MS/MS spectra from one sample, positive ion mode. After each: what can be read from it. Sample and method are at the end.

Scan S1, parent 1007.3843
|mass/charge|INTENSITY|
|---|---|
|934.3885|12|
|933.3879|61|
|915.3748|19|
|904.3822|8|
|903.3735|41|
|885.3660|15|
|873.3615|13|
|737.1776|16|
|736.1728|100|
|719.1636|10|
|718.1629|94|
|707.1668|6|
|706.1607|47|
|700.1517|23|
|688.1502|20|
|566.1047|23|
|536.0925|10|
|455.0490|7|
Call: Unknown. It comes off at 5.4 min.

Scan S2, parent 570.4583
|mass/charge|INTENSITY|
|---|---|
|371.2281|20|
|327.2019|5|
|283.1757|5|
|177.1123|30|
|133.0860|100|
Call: C29H64NO9+; most likely C29H60O9 as [M+NH4]+. No structure assigned. Class: Organooxygen compounds. It comes off at 8.0 min.
Annotated peaks: m/z 371.2281 C16H35O9+ | m/z 327.2019 C14H31O8+ | m/z 283.1757 C12H27O7+ | m/z 177.1123 C8H17O4+ | m/z 133.0860 C6H13O3+
Possible structures for C29H60O9 [M+NH4]+ (probability): 0.27 CCCCCCCCCCCC(C)OCCOCCOCCOCCOCCOCCOCCOCCO | 0.18 CCCCCCCCCCCCCOCCOCCOCCOCCOCCOCCOCCOCCO | 0.55 none of these

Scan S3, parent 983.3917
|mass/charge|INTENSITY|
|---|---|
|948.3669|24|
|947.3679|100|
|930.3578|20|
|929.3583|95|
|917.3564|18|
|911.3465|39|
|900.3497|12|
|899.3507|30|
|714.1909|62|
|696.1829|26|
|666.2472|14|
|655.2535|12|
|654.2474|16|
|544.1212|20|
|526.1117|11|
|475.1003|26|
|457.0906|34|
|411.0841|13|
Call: Unassigned. It comes off at 5.2 min.

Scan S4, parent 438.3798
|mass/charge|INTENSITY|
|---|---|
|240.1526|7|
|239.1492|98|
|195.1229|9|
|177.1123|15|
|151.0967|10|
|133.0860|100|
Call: C23H52NO6+; most likely C23H48O6 as [M+NH4]+. No structure assigned. Class: Organooxygen compounds. It comes off at 8.1 min.
Annotated peaks: m/z 239.1492 C10H23O6+ | m/z 195.1229 C8H19O5+ | m/z 151.0967 C6H15O4+
Possible structures for C23H48O6 [M+NH4]+ (probability): 0.13 2-[2-[2-[2-(2-tridecoxyethoxy)ethoxy]ethoxy]ethoxy]ethanol, CCCCCCCCCCCCCOCCOCCOCCOCCOCCO | 0.12 CCCCCCCCCCCC(C)OCCOCCOCCOCCOCCO (in silico) | 0.75 none of these

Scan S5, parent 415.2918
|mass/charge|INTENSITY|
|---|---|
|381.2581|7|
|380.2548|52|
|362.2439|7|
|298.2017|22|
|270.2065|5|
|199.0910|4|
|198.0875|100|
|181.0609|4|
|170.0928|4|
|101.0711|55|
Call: Composition C20H39N4O5+; not identified further. This ion alone may not settle the call. It comes off at 6.1 min.
Annotated peaks: m/z 380.2548 C20H34N3O4+ | m/z 362.2439 C20H32N3O3+ | m/z 298.2017 C16H28NO4+ | m/z 270.2065 C15H28NO3+ | m/z 198.0875 C8H12N3O3+ | m/z 181.0609 C8H9N2O3+ | m/z 170.0928 C7H12N3O2+ | m/z 101.0711 C4H9N2O+

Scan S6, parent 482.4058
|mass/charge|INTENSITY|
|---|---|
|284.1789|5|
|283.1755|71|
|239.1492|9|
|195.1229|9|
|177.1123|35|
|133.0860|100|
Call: C25H56NO7+; most likely C25H52O7 as [M+NH4]+. No structure assigned. Class: Organooxygen compounds. It comes off at 8.1 min.
Annotated peaks: m/z 283.1755 C12H27O7+ | m/z 239.1492 C10H23O6+ | m/z 195.1229 C8H19O5+
Possible structures for C25H52O7 [M+NH4]+ (probability): 0.24 CCCCCCCCCCCCCOCCOCCOCCOCCOCCOCCO | 0.08 CCCCCCCCCCCC(C)OCCOCCOCCOCCOCCOCCO (in silico) | 0.68 none of these

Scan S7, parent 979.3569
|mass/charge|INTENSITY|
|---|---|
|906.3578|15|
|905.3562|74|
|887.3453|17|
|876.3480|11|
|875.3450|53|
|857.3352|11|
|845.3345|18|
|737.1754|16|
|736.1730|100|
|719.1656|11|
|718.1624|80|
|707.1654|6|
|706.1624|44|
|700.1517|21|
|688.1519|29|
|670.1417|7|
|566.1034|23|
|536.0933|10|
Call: Unassigned. It comes off at 4.6 min.

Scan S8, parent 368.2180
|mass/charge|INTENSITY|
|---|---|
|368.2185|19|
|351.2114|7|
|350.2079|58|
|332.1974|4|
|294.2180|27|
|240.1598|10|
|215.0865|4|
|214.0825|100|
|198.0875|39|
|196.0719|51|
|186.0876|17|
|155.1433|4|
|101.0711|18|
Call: Best ion formula, uncertain: C18H30N3O5+. It comes off at 4.8 min.
Annotated peaks: m/z 368.2185 C18H30N3O5+ (precursor) | m/z 350.2079 C18H28N3O4+ | m/z 332.1974 C18H26N3O3+ | m/z 294.2180 C16H28N3O2+ | m/z 240.1598 C13H22NO3+ | m/z 214.0825 C8H12N3O4+ | m/z 198.0875 C8H12N3O3+ | m/z 196.0719 C8H10N3O3+ | m/z 186.0876 C7H12N3O3+ | m/z 155.1433 C10H19O+ | m/z 101.0711 C4H9N2O+

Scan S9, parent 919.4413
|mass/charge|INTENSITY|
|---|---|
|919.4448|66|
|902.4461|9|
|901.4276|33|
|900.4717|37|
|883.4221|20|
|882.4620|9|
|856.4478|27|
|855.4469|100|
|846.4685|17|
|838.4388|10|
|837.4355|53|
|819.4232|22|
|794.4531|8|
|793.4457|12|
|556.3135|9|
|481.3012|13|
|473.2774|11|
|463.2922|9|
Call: Unassigned. It comes off at 5.2 min.

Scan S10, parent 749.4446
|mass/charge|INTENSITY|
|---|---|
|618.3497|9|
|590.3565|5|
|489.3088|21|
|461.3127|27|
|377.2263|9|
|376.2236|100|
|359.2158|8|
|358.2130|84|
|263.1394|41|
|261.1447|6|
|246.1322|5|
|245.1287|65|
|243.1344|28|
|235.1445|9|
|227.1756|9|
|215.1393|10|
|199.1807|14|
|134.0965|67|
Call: C37H61N6O10+; most likely C37H60N6O10 as [M+H]+. No structure assigned. It comes off at 4.3 min.
Annotated peaks: m/z 618.3497 C31H48N5O8+ | m/z 590.3565 C30H48N5O7+ | m/z 376.2236 C20H30N3O4+ | m/z 358.2130 C20H28N3O3+ | m/z 263.1394 C14H19N2O3+ | m/z 261.1447 C11H21N2O5+ | m/z 245.1287 C14H17N2O2+ | m/z 243.1344 C11H19N2O4+ | m/z 235.1445 C13H19N2O2+ | m/z 227.1756 C12H23N2O2+ | m/z 215.1393 C10H19N2O3+ | m/z 199.1807 C11H23N2O+ | m/z 134.0965 C9H12N+

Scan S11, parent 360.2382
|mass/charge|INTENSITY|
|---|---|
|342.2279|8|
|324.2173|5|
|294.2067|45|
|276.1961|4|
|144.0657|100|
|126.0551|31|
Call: Composition C18H34NO6+; not identified further. It comes off at 4.6 min.
Annotated peaks: m/z 342.2279 C18H32NO5+ | m/z 324.2173 C18H30NO4+ | m/z 294.2067 C17H28NO3+ | m/z 276.1961 C17H26NO2+ | m/z 144.0657 C6H10NO3+ | m/z 126.0551 C6H8NO2+

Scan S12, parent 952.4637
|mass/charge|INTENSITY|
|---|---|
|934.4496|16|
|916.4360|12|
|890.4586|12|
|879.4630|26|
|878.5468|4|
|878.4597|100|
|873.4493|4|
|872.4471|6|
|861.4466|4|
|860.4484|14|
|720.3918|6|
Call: Unassigned. It comes off at 5.3 min.

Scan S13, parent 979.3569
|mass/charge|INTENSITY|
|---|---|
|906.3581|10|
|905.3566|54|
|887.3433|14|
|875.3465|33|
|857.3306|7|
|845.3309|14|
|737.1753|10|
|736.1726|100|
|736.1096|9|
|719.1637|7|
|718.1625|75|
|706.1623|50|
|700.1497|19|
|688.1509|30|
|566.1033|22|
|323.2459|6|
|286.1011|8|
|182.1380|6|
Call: Not annotated. It comes off at 5.1 min.

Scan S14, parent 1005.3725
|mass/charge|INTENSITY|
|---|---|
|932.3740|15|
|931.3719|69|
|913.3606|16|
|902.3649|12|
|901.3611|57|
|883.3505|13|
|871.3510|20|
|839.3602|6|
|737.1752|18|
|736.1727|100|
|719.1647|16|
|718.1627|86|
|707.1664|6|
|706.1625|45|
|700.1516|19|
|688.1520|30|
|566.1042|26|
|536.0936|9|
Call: Not annotated. It comes off at 5.0 min.

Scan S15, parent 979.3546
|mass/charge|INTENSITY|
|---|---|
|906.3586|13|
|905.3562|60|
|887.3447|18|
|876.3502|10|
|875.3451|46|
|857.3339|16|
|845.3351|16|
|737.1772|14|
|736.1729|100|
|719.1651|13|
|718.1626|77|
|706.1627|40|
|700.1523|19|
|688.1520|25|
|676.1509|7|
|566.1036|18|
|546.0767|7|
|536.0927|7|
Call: Unassigned. It comes off at 4.7 min.

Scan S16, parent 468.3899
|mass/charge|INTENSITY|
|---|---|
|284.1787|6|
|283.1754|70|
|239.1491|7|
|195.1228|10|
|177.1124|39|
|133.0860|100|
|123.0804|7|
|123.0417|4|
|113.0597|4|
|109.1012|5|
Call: C24H54NO7+; most likely C24H50O7 as [M+NH4]+. No structure assigned. Class: Organooxygen compounds. It comes off at 7.8 min.
Annotated peaks: m/z 283.1754 C12H27O7+ | m/z 239.1491 C10H23O6+ | m/z 195.1228 C8H19O5+ | m/z 123.0804 C8H11O+ | m/z 113.0597 C6H9O2+ | m/z 109.1012 C8H13+
Possible structures for C24H50O7 [M+NH4]+ (probability): 0.30 Hexaethylene glycol monododecyl ether, CCCCCCCCCCCCOCCOCCOCCOCCOCCOCCO | 0.07 CCCCCCCCCCC(C)OCCOCCOCCOCCOCCOCCO (in silico) | 0.07 CC(C)CC(C)CC(CC(C)C)OCCOCCOCCOCCOCCOCCO | 0.56 none of these

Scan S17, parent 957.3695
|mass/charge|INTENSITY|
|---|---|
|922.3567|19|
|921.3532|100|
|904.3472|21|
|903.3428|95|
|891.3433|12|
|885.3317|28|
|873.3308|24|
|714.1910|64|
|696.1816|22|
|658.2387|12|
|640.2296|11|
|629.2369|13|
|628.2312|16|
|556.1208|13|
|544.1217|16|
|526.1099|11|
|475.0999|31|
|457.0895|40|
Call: Unknown. It comes off at 4.9 min.

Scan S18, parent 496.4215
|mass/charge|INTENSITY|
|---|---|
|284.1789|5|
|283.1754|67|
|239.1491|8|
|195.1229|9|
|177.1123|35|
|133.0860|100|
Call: C26H58NO7+; most likely C26H54O7 as [M+NH4]+. No structure assigned. Class: Organooxygen compounds. It comes off at 8.3 min.
Annotated peaks: m/z 283.1754 C12H27O7+ | m/z 239.1491 C10H23O6+ | m/z 195.1229 C8H19O5+
Possible structures for C26H54O7 [M+NH4]+ (probability): 0.43 3,6,9,12,15,18-Hexaoxadotriacontan-1-ol, CCCCCCCCCCCCCCOCCOCCOCCOCCOCCOCCO | 0.07 CCCCCCCCCCCCC(C)OCCOCCOCCOCCOCCOCCO (in silico) | 0.50 none of these

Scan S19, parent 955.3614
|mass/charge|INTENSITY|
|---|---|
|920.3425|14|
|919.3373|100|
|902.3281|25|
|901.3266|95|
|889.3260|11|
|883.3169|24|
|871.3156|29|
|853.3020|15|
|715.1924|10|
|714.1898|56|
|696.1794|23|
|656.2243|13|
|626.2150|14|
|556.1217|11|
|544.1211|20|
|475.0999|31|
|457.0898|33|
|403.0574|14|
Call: Not annotated. It comes off at 4.5 min.

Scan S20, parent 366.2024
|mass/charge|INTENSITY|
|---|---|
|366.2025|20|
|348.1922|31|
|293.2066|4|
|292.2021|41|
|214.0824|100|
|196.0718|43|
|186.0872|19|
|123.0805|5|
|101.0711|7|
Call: Best ion formula, uncertain: C18H28N3O5+. This ion alone may not settle the call. It comes off at 4.5 min.
Annotated peaks: m/z 366.2025 C18H28N3O5+ (precursor) | m/z 348.1922 C18H26N3O4+ | m/z 292.2021 C16H26N3O2+ | m/z 214.0824 C8H12N3O4+ | m/z 196.0718 C8H10N3O3+ | m/z 186.0872 C7H12N3O3+ | m/z 123.0805 C8H11O+ | m/z 101.0711 C4H9N2O+

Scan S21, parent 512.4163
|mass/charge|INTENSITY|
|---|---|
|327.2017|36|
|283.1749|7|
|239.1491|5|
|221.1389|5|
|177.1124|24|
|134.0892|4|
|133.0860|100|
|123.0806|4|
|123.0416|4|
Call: C26H58NO8+; most likely C26H54O8 as [M+NH4]+. No structure assigned. Class: Organooxygen compounds. It comes off at 7.8 min.
Annotated peaks: m/z 327.2017 C14H31O8+ | m/z 283.1749 C12H27O7+ | m/z 239.1491 C10H23O6+ | m/z 221.1389 C10H21O5+ | m/z 177.1124 C8H17O4+ | m/z 133.0860 C6H13O3+ | m/z 123.0806 C8H11O+
Possible structures for C26H54O8 [M+NH4]+ (probability): 0.38 Dodecylheptaglycol, CCCCCCCCCCCCOCCOCCOCCOCCOCCOCCOCCO | 0.04 CCCCCCCCCCC(C)OCCOCCOCCOCCOCCOCCOCCO (in silico) | 0.04 CCCCCCCC(CCCC)OCCOCCOCCOCCOCCOCCOCCO | 0.54 none of these

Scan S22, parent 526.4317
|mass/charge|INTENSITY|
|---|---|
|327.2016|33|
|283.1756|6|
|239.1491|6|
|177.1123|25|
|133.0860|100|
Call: C27H60NO8+; most likely C27H56O8 as [M+NH4]+. No structure assigned. Class: Organooxygen compounds. It comes off at 8.0 min.
Annotated peaks: m/z 327.2016 C14H31O8+ | m/z 283.1756 C12H27O7+ | m/z 239.1491 C10H23O6+
Possible structures for C27H56O8 [M+NH4]+ (probability): 0.17 CCCCCCCCCCCCCOCCOCCOCCOCCOCCOCCOCCO | 0.09 CCCCCCCCCCCC(C)OCCOCCOCCOCCOCCOCCOCCO (in silico) | 0.74 none of these

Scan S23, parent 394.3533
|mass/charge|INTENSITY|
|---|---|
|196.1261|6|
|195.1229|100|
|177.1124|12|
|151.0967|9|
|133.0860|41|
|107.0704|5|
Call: C21H48NO5+; most likely C21H44O5 as [M+NH4]+. No structure assigned. Class: Organooxygen compounds. It comes off at 8.1 min.
Annotated peaks: m/z 195.1229 C8H19O5+ | m/z 151.0967 C6H15O4+ | m/z 107.0704 C4H11O3+
Possible structures for C21H44O5 [M+NH4]+ (probability): 0.43 2-[2-[2-(2-tridecoxyethoxy)ethoxy]ethoxy]ethanol, CCCCCCCCCCCCCOCCOCCOCCOCCO | 0.03 2-[2-[2-(2-tridecan-7-yloxyethoxy)ethoxy]ethoxy]ethanol, CCCCCCC(CCCCCC)OCCOCCOCCOCCO | 0.03 CCCCCCCCCCCC(C)OCCOCCOCCOCCO (in silico) | 0.51 none of these

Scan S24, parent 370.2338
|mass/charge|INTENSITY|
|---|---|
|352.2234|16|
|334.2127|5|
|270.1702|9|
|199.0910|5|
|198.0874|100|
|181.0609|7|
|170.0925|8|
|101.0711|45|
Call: Composition C18H32N3O5+; not identified further. It comes off at 5.1 min.
Annotated peaks: m/z 352.2234 C18H30N3O4+ | m/z 334.2127 C18H28N3O3+ | m/z 270.1702 C14H24NO4+ | m/z 198.0874 C8H12N3O3+ | m/z 181.0609 C8H9N2O3+ | m/z 170.0925 C7H12N3O2+ | m/z 101.0711 C4H9N2O+

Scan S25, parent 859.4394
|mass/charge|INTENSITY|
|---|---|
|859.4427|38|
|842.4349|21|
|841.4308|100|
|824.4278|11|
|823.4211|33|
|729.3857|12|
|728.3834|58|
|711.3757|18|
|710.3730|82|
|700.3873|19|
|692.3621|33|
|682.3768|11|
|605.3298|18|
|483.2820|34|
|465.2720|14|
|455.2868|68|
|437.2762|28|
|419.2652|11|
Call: Unassigned. It comes off at 5.0 min.

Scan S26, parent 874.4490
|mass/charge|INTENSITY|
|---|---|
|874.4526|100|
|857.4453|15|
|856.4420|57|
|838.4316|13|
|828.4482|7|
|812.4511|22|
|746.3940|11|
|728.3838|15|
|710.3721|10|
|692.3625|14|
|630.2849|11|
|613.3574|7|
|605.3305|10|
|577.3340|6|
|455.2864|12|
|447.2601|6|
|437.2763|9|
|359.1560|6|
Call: Unknown. It comes off at 5.0 min.

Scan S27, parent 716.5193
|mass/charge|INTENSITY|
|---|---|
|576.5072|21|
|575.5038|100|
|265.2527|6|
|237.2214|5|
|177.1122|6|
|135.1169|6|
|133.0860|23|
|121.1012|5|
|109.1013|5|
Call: Lipid: PE 34:2 (C39H74NO8P, [M+H]+). Sum composition; the individual chains are not resolved. It comes off at 8.2 min.
Annotated peaks: m/z 575.5038 C37H67O4+ | m/z 265.2527 C18H33O+ | m/z 237.2214 C16H29O+ | m/z 135.1169 C10H15+ | m/z 121.1012 C9H13+ | m/z 109.1013 C8H13+

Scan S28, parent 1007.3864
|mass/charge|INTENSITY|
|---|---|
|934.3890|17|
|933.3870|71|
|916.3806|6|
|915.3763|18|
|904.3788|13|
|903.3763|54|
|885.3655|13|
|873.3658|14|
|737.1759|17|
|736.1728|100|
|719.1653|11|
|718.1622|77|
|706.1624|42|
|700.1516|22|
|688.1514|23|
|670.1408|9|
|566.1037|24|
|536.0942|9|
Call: Not annotated. It comes off at 5.4 min.

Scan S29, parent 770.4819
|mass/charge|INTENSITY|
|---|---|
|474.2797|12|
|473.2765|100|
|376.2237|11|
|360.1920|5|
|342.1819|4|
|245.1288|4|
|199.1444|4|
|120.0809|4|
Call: C40H64N7O8+; most likely C40H63N7O8 as [M+H]+. No structure assigned. Class: Polypeptides. It comes off at 4.2 min.
Annotated peaks: m/z 473.2765 C25H37N4O5+ | m/z 342.1819 C19H24N3O3+ | m/z 245.1288 C14H17N2O2+ | m/z 199.1444 C10H19N2O2+ | m/z 120.0809 C8H10N+
Possible structures for C40H63N7O8 [M+H]+ (probability): 0.15 CC(C)CC(NC(=O)C(Cc1ccccc1)NC(=O)C1CCCN1C(=O)C1CCCN1C(=O)C(NC(=O)C(NC(=O)C(N)C(C)C)C(C)C)C(C)C)C(=O)O (in silico) | 0.85 none of these

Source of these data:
Sample origin: Pseudomonas sp. GV021
Acquired on: Q Exactive
Sample: extract: methanol-water (1:1); strain: Pseudomonas sp. GV021; method: C18 reverse phase, positive mode, Q Exactive; medium: R2A; material: culture supernatant
Project: Populus trees 153 microbial isolates
